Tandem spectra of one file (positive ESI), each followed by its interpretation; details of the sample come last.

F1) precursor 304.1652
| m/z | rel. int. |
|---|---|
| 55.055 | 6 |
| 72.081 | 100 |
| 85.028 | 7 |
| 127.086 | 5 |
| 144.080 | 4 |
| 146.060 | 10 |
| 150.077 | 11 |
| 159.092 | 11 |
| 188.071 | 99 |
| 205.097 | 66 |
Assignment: C16H21N3O3, seen as [M+H]+. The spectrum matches Val-trp, CC(C)C(N)C(=O)NC(Cc1c[nH]c2ccccc12)C(=O)O (MSI level 2). Compound class: Organic acids and derivatives > Carboxylic acids and derivatives. Eluted at 2.4 min.
Peak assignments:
205.097: C11H13N2O2+ from *NC(Cc1c[nH]c2ccccc12)C(=O)O
188.071: C11H10NO2+ from *C(Cc1c[nH]c2ccccc12)C(=O)O
159.092: C10H11N2+ tryptophan immonium
146.060: C9H8NO+
144.080: C10H10N+
127.086: C6H11N2O+
72.081: C4H10N+ valine immonium
55.055: C4H7+

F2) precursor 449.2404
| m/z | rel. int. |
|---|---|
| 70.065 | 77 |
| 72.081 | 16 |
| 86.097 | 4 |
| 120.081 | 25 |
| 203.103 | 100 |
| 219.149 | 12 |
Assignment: Likely formula C22H32N4O6 ([M+H]+, ion C22H33N4O6+). Likely class: Polypeptides. Eluted at 2.3 min.
Peak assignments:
219.149: C13H19N2O+
203.103: C8H15N2O4+
120.081: C8H10N+
86.097: C5H12N+
72.081: C4H10N+
70.065: C4H8N+
Candidates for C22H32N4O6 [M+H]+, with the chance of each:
CC(C)C(N)C(=O)NC(Cc1ccccc1)C(=O)N1CCCC1C(=O)NC(CO)C(=O)O (in silico) 0.21
something else 0.79

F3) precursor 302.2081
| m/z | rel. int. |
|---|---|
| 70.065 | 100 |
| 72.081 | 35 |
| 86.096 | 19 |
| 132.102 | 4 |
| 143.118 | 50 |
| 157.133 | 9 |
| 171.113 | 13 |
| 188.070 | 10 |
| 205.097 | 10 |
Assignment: Likely formula C14H27N3O4 ([M+H]+, ion C14H28N3O4+). Eluted at 2.1 min.
Peak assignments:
171.113: C8H15N2O2+
157.133: C8H17N2O+
143.118: C7H15N2O+
132.102: C6H14NO2+
86.096: C5H12N+
72.081: C4H10N+
70.065: C4H8N+
Candidates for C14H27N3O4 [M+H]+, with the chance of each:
Ala-Val-Ile, CCC(C)C(NC(=O)C(NC(=O)C(C)N)C(C)C)C(=O)O 0.17
Ala-Val-Leu, CC(C)CC(NC(=O)C(NC(=O)C(C)N)C(C)C)C(=O)O 0.12
something else 0.71

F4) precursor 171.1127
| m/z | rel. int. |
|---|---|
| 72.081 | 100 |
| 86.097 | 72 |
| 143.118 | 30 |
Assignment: Composition C8H15N2O2+; not identified further. May be an in-source fragment. Eluted at 2.2 min.
Peak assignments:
143.118: C7H15N2O+ loss of CO
86.097: C5H12N+ loss of C3H3NO2
72.081: C4H10N+ loss of C4H5NO2

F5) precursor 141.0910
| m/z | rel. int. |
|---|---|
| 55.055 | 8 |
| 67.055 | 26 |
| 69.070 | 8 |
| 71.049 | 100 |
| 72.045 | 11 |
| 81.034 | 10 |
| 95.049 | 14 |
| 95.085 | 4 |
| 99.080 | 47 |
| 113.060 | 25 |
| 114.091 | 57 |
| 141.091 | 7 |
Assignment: Composition C8H13O2+; not identified further. Eluted at 2.8 min.
Peak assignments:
141.091: C8H13O2+ (precursor)
113.060: C6H9O2+ loss of C2H4
99.080: C6H11O+ loss of C2H2O
95.085: C7H11+ loss of CH2O2
95.049: C6H7O+ loss of C2H6O
81.034: C5H5O+ loss of C3H8O
71.049: C4H7O+ loss of C4H6O
69.070: C5H9+ loss of C3H4O2
67.055: C5H7+ loss of C3H6O2
55.055: C4H7+ loss of C4H6O2

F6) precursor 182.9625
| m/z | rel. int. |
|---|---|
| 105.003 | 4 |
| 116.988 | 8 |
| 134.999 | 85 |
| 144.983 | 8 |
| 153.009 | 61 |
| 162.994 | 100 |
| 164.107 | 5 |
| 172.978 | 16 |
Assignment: No confident match or formula. Eluted at 1.4 min.

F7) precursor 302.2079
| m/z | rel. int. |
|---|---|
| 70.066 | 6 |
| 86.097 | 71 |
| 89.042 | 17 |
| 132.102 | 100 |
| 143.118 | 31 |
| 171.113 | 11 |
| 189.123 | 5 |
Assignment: Likely formula C14H27N3O4 ([M+H]+, ion C14H28N3O4+). Eluted at 2.7 min.
Peak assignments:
189.123: C8H17N2O3+
171.113: C8H15N2O2+
143.118: C7H15N2O+
132.102: C6H14NO2+
86.097: C5H12N+
70.066: C4H8N+
Candidates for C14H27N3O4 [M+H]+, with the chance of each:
Gly-Ile-Ile, CCC(C)C(NC(=O)C(NC(=O)CN)C(C)CC)C(=O)O 0.17
Gly-Leu-Ile, CCC(C)C(NC(=O)C(CC(C)C)NC(=O)CN)C(=O)O 0.05
Gly-Ile-Leu, CCC(C)C(NC(=O)CN)C(=O)NC(CC(C)C)C(=O)O 0.04
something else 0.74

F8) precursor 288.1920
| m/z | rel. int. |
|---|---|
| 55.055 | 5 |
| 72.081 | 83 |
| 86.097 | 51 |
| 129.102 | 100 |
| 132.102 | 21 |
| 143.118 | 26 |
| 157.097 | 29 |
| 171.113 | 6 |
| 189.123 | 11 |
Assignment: Likely formula C13H25N3O4 ([M+H]+, ion C13H26N3O4+). Likely class: Carboxylic acids and derivatives. Eluted at 2.2 min.
Peak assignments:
189.123: C8H17N2O3+ loss of C5H9NO
171.113: C8H15N2O2+
157.097: C7H13N2O2+
143.118: C7H15N2O+
132.102: C6H14NO2+
129.102: C6H13N2O+
86.097: C5H12N+
72.081: C4H10N+
55.055: C4H7+
Candidates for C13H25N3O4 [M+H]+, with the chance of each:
Gly-Val-Leu, CC(C)CC(NC(=O)C(NC(=O)CN)C(C)C)C(=O)O 0.32
Gly-Val-Ile, CCC(C)C(NC(=O)C(NC(=O)CN)C(C)C)C(=O)O 0.07
something else 0.61

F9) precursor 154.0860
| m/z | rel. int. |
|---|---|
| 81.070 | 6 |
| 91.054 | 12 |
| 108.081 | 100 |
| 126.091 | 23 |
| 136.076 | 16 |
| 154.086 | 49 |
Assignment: Composition C8H12NO2+; not identified further. Eluted at 1.9 min.
Peak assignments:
154.086: C8H12NO2+ (precursor)
136.076: C8H10NO+ loss of H2O
126.091: C7H12NO+ loss of CO
108.081: C7H10N+ loss of CH2O2
91.054: C7H7+ loss of CH5NO2
81.070: C6H9+ loss of C2H3NO2

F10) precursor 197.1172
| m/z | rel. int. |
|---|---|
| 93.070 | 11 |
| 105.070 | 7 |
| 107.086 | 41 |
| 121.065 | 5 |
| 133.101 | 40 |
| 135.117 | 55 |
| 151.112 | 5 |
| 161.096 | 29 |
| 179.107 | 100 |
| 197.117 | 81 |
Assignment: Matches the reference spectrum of Loliolide. Formula C11H16O3, ion [M+H]+, structure CC1(C)CC(O)CC2(C)OC(=O)C=C12. (Organoheterocyclic compounds / Benzofurans). Eluted at 3.0 min.
Peak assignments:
197.117: C11H17O3+ (precursor)
179.107: C11H15O2+ loss of H2O
161.096: C11H13O+ loss of 2 H2O
151.112: C10H15O+ loss of CH2O2
135.117: C10H15+ loss of CH2O3
121.065: C8H9O+ loss of C3H8O2
107.086: C8H11+ loss of C3H6O3
105.070: C8H9+ loss of C3H8O3
93.070: C7H9+

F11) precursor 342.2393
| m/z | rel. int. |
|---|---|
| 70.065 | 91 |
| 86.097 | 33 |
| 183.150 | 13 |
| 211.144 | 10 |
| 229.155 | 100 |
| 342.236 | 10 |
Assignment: [M+H]+ of diprotin A (C17H31N3O4); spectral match. CCC(C)C(N)C(=O)N1CCCC1C(=O)NC(C(=O)O)C(C)CC Isomers are not excluded. Compound class: Organic acids and derivatives / Carboxylic acids and derivatives. Eluted at 2.7 min.
Peak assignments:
342.236: C17H32N3O4+ (precursor)
229.155: C11H21N2O3+
211.144: C11H19N2O2+
183.150: C10H19N2O+
86.097: C5H12N+
70.065: C4H8N+

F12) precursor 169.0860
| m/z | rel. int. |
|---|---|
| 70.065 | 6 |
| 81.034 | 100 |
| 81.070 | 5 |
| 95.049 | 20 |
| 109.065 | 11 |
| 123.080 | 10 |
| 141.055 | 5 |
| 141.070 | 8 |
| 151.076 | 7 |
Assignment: Likely formula C9H12O3 ([M+H]+, ion C9H13O3+). Eluted at 2.8 min.
Peak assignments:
151.076: C9H11O2+ loss of H2O
141.055: C7H9O3+ loss of C2H4
123.080: C8H11O+ loss of CH2O2
109.065: C7H9O+ loss of C2H4O2
95.049: C6H7O+ loss of C3H6O2
81.070: C6H9+ loss of C3H4O3
81.034: C5H5O+ loss of C4H8O2
Candidates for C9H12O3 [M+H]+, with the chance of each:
CCOC(=O)CCc1ccco1 0.32
ethyl 2-(2H-pyran-2-yl)acetate, CCOC(=O)CC1C=CC=CO1 0.04
something else 0.64

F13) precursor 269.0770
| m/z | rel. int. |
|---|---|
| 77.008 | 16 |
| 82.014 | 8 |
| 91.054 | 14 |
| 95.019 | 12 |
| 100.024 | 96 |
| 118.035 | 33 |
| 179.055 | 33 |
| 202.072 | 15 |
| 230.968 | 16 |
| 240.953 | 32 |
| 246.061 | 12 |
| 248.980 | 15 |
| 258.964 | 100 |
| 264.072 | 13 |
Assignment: Unassigned. Eluted at 1.7 min.

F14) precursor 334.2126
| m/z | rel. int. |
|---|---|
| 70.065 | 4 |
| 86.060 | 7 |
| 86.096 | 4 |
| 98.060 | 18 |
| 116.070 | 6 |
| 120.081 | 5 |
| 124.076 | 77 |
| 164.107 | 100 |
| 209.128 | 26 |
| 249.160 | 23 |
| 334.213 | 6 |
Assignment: Likely formula C18H27N3O3 ([M+H]+, ion C18H28N3O3+). Eluted at 2.6 min.
Peak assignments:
334.213: C18H28N3O3+ (precursor)
249.160: C14H21N2O2+ loss of C4H7NO
209.128: C11H17N2O2+
164.107: C10H14NO+
124.076: C7H10NO+
120.081: C8H10N+
116.070: C5H10NO2+
98.060: C5H8NO+
86.096: C5H12N+
86.060: C4H8NO+
70.065: C4H8N+
Candidates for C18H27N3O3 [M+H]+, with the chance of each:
O=C1CCCN1C=CCC(CCN1CCCC1=O)N1CCCC1=O (in silico) 0.07
O=C1CCCN1C1CC(N2CCCC2=O)CC(N2CCCC2=O)C1 (in silico) 0.03
something else 0.90

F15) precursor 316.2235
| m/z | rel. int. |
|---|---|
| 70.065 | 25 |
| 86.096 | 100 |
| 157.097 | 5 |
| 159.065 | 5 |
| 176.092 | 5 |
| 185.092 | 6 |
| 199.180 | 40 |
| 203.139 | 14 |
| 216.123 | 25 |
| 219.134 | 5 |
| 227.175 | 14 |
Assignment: Likely formula C15H29N3O4 ([M+H]+, ion C15H30N3O4+). Likely class: Polypeptides. Eluted at 1.6 min.
Peak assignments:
227.175: C12H23N2O2+ loss of C3H7NO2
219.134: C9H19N2O4+ loss of C6H11N
216.123: C10H18NO4+
203.139: C9H19N2O3+
199.180: C11H23N2O+
185.092: C8H13N2O3+
176.092: C7H14NO4+
159.065: C7H11O4+
157.097: C7H13N2O2+
86.096: C5H12N+
70.065: C4H8N+
Candidates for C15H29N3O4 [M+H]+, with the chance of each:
Ile-Ile-Ala, CCC(C)C(N)C(=O)NC(C(=O)NC(C)C(=O)O)C(C)CC 0.08
Leu-Leu-Ala, CC(C)CC(N)C(=O)NC(CC(C)C)C(=O)NC(C)C(=O)O 0.06
Ile-Leu-Ala, CCC(C)C(N)C(=O)NC(CC(C)C)C(=O)NC(C)C(=O)O 0.06
Leu-Ile-Ala, CCC(C)C(NC(=O)C(N)CC(C)C)C(=O)NC(C)C(=O)O 0.05
something else 0.75

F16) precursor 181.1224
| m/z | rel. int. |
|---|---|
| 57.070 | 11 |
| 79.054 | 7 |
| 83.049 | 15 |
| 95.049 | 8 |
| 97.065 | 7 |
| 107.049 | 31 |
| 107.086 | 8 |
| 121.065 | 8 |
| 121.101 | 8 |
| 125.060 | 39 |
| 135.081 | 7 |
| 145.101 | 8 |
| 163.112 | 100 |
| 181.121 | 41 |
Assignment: Likely formula C11H16O2 ([M+H]+, ion C11H17O2+). Eluted at 2.7 min.
Peak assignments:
181.121: C11H17O2+ (precursor)
163.112: C11H15O+ loss of H2O
145.101: C11H13+ loss of 2 H2O
135.081: C9H11O+ loss of C2H6O
125.060: C7H9O2+ loss of C4H8
121.101: C9H13+ loss of C2H4O2
121.065: C8H9O+ loss of C3H8O
107.086: C8H11+ loss of C3H6O2
107.049: C7H7O+ loss of C4H10O
97.065: C6H9O+ loss of C5H8O
95.049: C6H7O+ loss of C5H10O
83.049: C5H7O+ loss of C6H10O
79.054: C6H7+
57.070: C4H9+
Candidates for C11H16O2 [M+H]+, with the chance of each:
3-methyl-1-(7-oxabicyclo[2.2.1]heptan-2-yl)but-2-en-1-one, CC(C)=CC(=O)C1CC2CCC1O2 0.09
2,2-dimethyl-5,6,7,8-tetrahydro-3H-chromen-4-one, CC1(C)CC(=O)C2=C(CCCC2)O1 0.06
CC(C)=CC(=O)CC1CCCC1=O (in silico) 0.03
something else 0.82

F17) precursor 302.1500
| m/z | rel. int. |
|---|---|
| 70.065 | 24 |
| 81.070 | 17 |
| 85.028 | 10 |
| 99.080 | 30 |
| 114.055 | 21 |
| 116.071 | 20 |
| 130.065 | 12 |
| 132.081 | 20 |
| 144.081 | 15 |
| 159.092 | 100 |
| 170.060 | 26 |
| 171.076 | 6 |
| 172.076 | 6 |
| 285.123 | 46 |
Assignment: Formula C16H19N3O3, ion [M+H]+. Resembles trp-pro (c1cccc2c(CC(N)C(=O)N3CCCC3C(=O)O)c[nH]c12) but not peak for peak; possibly an isomer. Compound class: Carboxylic acids and derivatives. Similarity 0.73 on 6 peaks. Eluted at 2.5 min.
Peak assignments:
285.123: C16H17N2O3+ loss of NH3
170.060: C11H8NO+
159.092: C10H11N2+
144.081: C10H10N+
132.081: C9H10N+

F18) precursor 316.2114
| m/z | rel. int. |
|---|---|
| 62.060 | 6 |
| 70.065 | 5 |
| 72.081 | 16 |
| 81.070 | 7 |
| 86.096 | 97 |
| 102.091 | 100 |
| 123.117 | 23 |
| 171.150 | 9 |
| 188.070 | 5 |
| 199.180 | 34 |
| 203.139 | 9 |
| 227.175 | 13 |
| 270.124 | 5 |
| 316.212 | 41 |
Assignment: Likely formula C16H29NO5 ([M+H]+, ion C16H30NO5+). Likely class: Fatty Acyls. Eluted at 2.0 min.
Peak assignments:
316.212: C16H30NO5+ (precursor)
123.117: C9H15+
102.091: C5H12NO+
86.096: C5H12N+
81.070: C6H9+
72.081: C4H10N+
70.065: C4H8N+
62.060: C2H8NO+
Candidates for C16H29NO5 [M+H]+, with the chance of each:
COC(=O)CCC(=O)OCCN1C(C)(C)CC(O)CC1(C)C 0.10
CC1(C)CC(OC(=O)CCCC(=O)O)CC(C)(C)N1CCO (in silico) 0.04
COC(=O)CCC(=O)OC1CC(C)(C)N(CCO)C(C)(C)C1 (in silico) 0.04
something else 0.82

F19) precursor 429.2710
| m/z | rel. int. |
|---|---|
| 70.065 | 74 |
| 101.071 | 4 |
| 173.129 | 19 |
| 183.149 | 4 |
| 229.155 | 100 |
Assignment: Likely formula C20H36N4O6 ([M+H]+, ion C20H37N4O6+). Eluted at 2.5 min.
Peak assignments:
229.155: C11H21N2O3+
183.149: C10H19N2O+
173.129: C8H17N2O2+
101.071: C4H9N2O+
70.065: C4H8N+
Candidates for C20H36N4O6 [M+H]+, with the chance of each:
CCC(C)C(NC(=O)C1CCCN1C(=O)C(NC(=O)C(N)C(C)O)C(C)C)C(=O)O (in silico) 0.09
CC(C)CC(NC(=O)C1CCCN1C(=O)C(NC(=O)C(N)C(C)O)C(C)C)C(=O)O (in silico) 0.03
something else 0.88

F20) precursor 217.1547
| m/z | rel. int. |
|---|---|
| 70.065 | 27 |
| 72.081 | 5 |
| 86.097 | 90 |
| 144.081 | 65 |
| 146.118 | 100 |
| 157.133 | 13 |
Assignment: Likely formula C10H20N2O3 ([M+H]+, ion C10H21N2O3+). Likely class: Carboxylic acids and derivatives. Eluted at 2.0 min.
Peak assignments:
157.133: C8H17N2O+ loss of C2H4O2
146.118: C7H16NO2+ loss of C3H5NO
86.097: C5H12N+
72.081: C4H10N+
70.065: C4H8N+

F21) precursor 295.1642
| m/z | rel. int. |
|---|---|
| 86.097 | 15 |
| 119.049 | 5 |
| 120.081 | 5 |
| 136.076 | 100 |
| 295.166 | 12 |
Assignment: [M+H]+ of H-Tyr-Leu-OH (C15H22N2O4); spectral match. C(C)(C)CC(NC(=O)C(N)Cc1ccc(O)cc1)C(=O)O Alternative with the same formula: H-Tyr-Ile-OH (CCC(C)C(NC(=O)C(N)Cc1ccc(O)cc1)C(=O)O). Belongs to Organic acids and derivatives > Carboxylic acids and derivatives. Eluted at 1.9 min.
Peak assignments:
295.166: C15H23N2O4+ (precursor)
136.076: C8H10NO+
120.081: C8H10N+
119.049: C8H7O+
86.097: C5H12N+

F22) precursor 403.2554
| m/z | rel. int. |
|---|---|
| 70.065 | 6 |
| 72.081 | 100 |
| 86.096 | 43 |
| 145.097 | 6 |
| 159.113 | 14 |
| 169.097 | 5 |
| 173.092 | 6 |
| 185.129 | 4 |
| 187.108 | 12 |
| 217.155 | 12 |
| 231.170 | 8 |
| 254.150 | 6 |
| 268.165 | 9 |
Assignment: Likely formula C18H34N4O6 ([M+H]+, ion C18H35N4O6+). Eluted at 2.3 min.
Peak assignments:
268.165: C13H22N3O3+
254.150: C12H20N3O3+
231.170: C11H23N2O3+
217.155: C10H21N2O3+
187.108: C8H15N2O3+
185.129: C9H17N2O2+
173.092: C7H13N2O3+
169.097: C8H13N2O2+
159.113: C7H15N2O2+
145.097: C6H13N2O2+
86.096: C5H12N+
72.081: C4H10N+
70.065: C4H8N+

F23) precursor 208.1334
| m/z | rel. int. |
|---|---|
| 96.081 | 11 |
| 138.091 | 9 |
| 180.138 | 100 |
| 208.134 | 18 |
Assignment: Composition C12H18NO2+; not identified further. Eluted at 2.2 min.
Peak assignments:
208.134: C12H18NO2+ (precursor)
180.138: C11H18NO+ loss of CO
138.091: C8H12NO+ loss of C4H6O
96.081: C6H10N+

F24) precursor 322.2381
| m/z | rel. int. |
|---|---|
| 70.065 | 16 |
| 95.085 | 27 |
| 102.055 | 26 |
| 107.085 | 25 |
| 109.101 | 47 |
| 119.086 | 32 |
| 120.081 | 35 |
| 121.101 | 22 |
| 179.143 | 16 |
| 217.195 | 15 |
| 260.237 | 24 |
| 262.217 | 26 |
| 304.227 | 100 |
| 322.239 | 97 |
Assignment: Composition C19H32NO3+; not identified further. Eluted at 2.6 min.
Peak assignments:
322.239: C19H32NO3+ (precursor)
304.227: C19H30NO2+ loss of H2O
262.217: C17H28NO+ loss of C2H4O2
260.237: C18H30N+ loss of CH2O3
217.195: C16H25+
179.143: C12H19O+
121.101: C9H13+
120.081: C8H10N+
119.086: C9H11+
109.101: C8H13+
107.085: C8H11+
102.055: C4H8NO2+
95.085: C7H11+
70.065: C4H8N+

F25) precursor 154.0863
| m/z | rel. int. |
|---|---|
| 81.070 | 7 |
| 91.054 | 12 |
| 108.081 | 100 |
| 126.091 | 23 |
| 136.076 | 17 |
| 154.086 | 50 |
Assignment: Composition C8H12NO2+; not identified further. Eluted at 2.8 min.
Peak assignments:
154.086: C8H12NO2+ (precursor)
136.076: C8H10NO+ loss of H2O
126.091: C7H12NO+ loss of CO
108.081: C7H10N+ loss of CH2O2
91.054: C7H7+ loss of CH5NO2
81.070: C6H9+ loss of C2H3NO2

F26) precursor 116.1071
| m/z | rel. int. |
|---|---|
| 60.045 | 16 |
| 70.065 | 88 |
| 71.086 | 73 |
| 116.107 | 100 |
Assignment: Composition C6H14NO+; not identified further. Likely class: Carboxylic acids and derivatives. Eluted at 2.6 min.
Peak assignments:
116.107: C6H14NO+ (precursor)
71.086: C5H11+ loss of CH3NO
70.065: C4H8N+ loss of C2H6O
60.045: C2H6NO+ loss of C4H8

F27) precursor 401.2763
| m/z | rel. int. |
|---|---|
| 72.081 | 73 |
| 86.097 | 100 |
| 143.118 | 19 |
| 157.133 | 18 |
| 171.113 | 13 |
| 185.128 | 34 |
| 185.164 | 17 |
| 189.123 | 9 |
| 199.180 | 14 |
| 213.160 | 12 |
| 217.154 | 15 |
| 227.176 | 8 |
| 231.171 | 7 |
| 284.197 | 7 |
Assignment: Likely formula C19H36N4O5 ([M+H]+, ion C19H37N4O5+). Likely class: Polypeptides. Eluted at 2.6 min.
Peak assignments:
284.197: C14H26N3O3+
231.171: C11H23N2O3+
227.176: C12H23N2O2+
217.154: C10H21N2O3+
213.160: C11H21N2O2+
199.180: C11H23N2O+
189.123: C8H17N2O3+
185.164: C10H21N2O+
185.128: C9H17N2O2+
171.113: C8H15N2O2+
157.133: C8H17N2O+
143.118: C7H15N2O+
86.097: C5H12N+
72.081: C4H10N+

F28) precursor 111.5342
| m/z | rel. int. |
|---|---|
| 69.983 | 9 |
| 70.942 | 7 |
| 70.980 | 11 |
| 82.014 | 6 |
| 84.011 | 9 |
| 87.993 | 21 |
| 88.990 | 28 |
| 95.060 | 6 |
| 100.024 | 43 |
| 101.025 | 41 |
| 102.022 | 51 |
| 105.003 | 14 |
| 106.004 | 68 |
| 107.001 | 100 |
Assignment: Unknown. Eluted at 1.8 min.

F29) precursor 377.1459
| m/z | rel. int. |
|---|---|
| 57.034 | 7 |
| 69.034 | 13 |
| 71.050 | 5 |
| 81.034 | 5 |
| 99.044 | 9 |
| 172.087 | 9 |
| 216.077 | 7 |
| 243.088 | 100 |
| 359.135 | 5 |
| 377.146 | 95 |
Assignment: Riboflavin, C17H20N4O6, [M+H]+, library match (level 2). SMILES Cc1cc2nc3c(=O)[nH]c(=O)nc-3n(CC(O)C(O)C(O)CO)c2cc1C. (Pteridines and derivatives). Eluted at 2.5 min.
Peak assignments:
377.146: C17H21N4O6+ (precursor)
359.135: C17H19N4O5+ loss of H2O
243.088: C12H11N4O2+ from *n1c2nc(=O)[nH]c(=O)c-2nc2cc(C)c(C)cc21
216.077: C11H10N3O2+
172.087: C10H10N3+
99.044: C5H7O2+
81.034: C5H5O+
71.050: C4H7O+
69.034: C4H5O+
57.034: C3H5O+

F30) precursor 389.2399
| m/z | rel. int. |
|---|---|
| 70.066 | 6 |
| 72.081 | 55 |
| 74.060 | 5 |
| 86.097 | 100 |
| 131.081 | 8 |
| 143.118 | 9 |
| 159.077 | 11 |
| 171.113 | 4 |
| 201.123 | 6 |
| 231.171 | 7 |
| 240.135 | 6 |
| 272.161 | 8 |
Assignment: Likely formula C17H32N4O6 ([M+H]+, ion C17H33N4O6+). Likely class: Polypeptides. Eluted at 2.2 min.
Peak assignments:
272.161: C12H22N3O4+
240.135: C11H18N3O3+
231.171: C11H23N2O3+
201.123: C9H17N2O3+
171.113: C8H15N2O2+
159.077: C6H11N2O3+
143.118: C7H15N2O+
86.097: C5H12N+
74.060: C3H8NO+
72.081: C4H10N+
70.066: C4H8N+

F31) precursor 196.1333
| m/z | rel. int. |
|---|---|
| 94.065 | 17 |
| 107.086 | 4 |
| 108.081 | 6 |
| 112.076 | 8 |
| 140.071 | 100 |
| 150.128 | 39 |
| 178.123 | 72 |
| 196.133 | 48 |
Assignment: Composition C11H18NO2+; not identified further. Eluted at 2.5 min.
Peak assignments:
196.133: C11H18NO2+ (precursor)
178.123: C11H16NO+ loss of H2O
150.128: C10H16N+ loss of CH2O2
140.071: C7H10NO2+ loss of C4H8
112.076: C6H10NO+ loss of C5H8O
108.081: C7H10N+ loss of C4H8O2
107.086: C8H11+ loss of C3H7NO2
94.065: C6H8N+

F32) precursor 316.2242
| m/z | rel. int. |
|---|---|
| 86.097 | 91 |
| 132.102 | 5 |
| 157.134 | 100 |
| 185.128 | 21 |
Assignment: Likely formula C15H29N3O4 ([M+H]+, ion C15H30N3O4+). Eluted at 2.6 min.
Peak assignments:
185.128: C9H17N2O2+
157.134: C8H17N2O+
132.102: C6H14NO2+
86.097: C5H12N+
Candidates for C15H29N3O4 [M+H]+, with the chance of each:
Ala-Ile-Ile, CCC(C)C(NC(=O)C(NC(=O)C(C)N)C(C)CC)C(=O)O 0.08
Ala-Ile-Leu, CCC(C)C(NC(=O)C(C)N)C(=O)NC(CC(C)C)C(=O)O 0.06
Ala-Leu-Ile, CCC(C)C(NC(=O)C(CC(C)C)NC(=O)C(C)N)C(=O)O 0.05
Ala-Leu-Leu, CC(C)CC(NC(=O)C(CC(C)C)NC(=O)C(C)N)C(=O)O 0.03
something else 0.78

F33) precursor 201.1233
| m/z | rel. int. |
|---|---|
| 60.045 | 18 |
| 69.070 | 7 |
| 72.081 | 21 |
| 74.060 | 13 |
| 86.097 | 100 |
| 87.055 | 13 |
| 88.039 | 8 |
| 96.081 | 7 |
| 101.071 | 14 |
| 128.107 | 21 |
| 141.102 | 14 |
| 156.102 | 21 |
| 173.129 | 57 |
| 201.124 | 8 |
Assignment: Composition C9H17N2O3+; not identified further. Likely class: Carboxylic acids and derivatives. Eluted at 2.1 min.
Peak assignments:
201.124: C9H17N2O3+ (precursor)
173.129: C8H17N2O2+ loss of CO
156.102: C8H14NO2+ loss of CH3NO
141.102: C7H13N2O+ loss of C2H4O2
128.107: C7H14NO+ loss of C2H3NO2
101.071: C4H9N2O+
96.081: C6H10N+
88.039: C3H6NO2+
87.055: C3H7N2O+
86.097: C5H12N+
74.060: C3H8NO+
72.081: C4H10N+
69.070: C5H9+
60.045: C2H6NO+

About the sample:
Source given for the study: environmental samples
MS platform: Q Exactive
Study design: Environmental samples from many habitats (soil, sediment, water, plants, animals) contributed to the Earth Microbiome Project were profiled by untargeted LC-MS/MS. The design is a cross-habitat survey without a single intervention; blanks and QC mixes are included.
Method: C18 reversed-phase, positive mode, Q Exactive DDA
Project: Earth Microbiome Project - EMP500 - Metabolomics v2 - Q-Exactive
